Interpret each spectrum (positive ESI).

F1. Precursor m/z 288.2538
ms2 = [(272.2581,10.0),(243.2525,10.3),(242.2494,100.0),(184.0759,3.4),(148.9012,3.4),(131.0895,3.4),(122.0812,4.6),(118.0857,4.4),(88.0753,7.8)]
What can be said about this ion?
Likely formula C16H33NO3 ([M+H]+, ion C16H34NO3+). Likely class: Carboxylic acids and derivatives. Confidence 0.95. tR 5.8 min.
Ranked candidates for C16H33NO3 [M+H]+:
- 12% 2-[dodecyl(2-hydroxyethyl)amino]acetic acid, CCCCCCCCCCCCN(CCO)CC(=O)O
- 88% other
Annotated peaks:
- 88.0753 = C4H10NO+
- 122.0812 = C4H12NO3+
- 242.2494 = C15H32NO+ (CH2O2 lost)

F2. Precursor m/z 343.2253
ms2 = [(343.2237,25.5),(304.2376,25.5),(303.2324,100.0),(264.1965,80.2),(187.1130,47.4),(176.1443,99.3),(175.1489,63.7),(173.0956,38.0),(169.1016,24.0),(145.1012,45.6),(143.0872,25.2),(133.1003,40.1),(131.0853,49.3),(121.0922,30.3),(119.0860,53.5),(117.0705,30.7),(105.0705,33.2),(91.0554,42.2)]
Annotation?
Composition C20H32NaO3+; not identified further. Confidence 0.90. tR 7.3 min.
Annotated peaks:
- 91.0554 = C7H7+
- 105.0705 = C8H9+
- 117.0705 = C9H9+
- 119.0860 = C9H11+
- 131.0853 = C10H11+
- 145.1012 = C11H13+
- 169.1016 = C13H13+
- 175.1489 = C13H19+
- 187.1130 = C13H15O+
- 303.2324 = C20H31O2+ (HNaO lost)
- 343.2237 = C20H32NaO3+ (precursor)

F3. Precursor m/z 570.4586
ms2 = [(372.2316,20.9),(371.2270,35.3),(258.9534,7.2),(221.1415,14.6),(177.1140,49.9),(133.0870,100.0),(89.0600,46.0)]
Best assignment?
Likely formula C29H60O9 ([M+NH4]+, ion C29H64NO9+). Likely class: Organooxygen compounds. Confidence 0.94. tR 8.1 min.
Ranked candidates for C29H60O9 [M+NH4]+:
- 26% CCCCCCCCCCCC(C)OCCOCCOCCOCCOCCOCCOCCOCCO
- 14% CCCCCCCCCCCCCOCCOCCOCCOCCOCCOCCOCCOCCO
- 4% CCCCCCCCCCC(CC)OCCOCCOCCOCCOCCOCCOCCOCCO (in silico)
- 3% CCCCCCC(CCCCCC)OCCOCCOCCOCCOCCOCCOCCOCCO (in silico)
- 53% other
Annotated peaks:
- 89.0600 = C4H9O2+
- 133.0870 = C6H13O3+
- 221.1415 = C13H19NO2+•

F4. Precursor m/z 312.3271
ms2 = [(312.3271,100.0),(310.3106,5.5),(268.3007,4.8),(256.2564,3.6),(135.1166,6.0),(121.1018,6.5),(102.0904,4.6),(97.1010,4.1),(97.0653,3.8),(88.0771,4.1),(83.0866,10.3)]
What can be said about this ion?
Composition C20H42NO+; not identified further. Confidence 0.96. tR 9.8 min.
Ranked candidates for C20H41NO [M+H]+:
- 13% Icosanamide, CCCCCCCCCCCCCCCCCCCC(N)=O
- 4% N-octadecylacetamide, CCCCCCCCCCCCCCCCCCNC(C)=O
- 4% 2-(octadec-1-enylamino)ethanol, CCCCCCCCCCCCCCCCC=CNCCO
- 79% other
Annotated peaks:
- 83.0866 = C6H11+
- 97.0653 = C6H9O+
- 97.1010 = C7H13+
- 121.1018 = C9H13+
- 135.1166 = C10H15+
- 268.3007 = C18H38N+ (C2H4O lost)
- 312.3271 = C20H42NO+ (precursor)

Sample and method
Organism: Homo sapiens
MS platform: maXis
Run details: mdd onset: Before HIV; material: blood plasma; clinical group: HIV+, Current MDD
Data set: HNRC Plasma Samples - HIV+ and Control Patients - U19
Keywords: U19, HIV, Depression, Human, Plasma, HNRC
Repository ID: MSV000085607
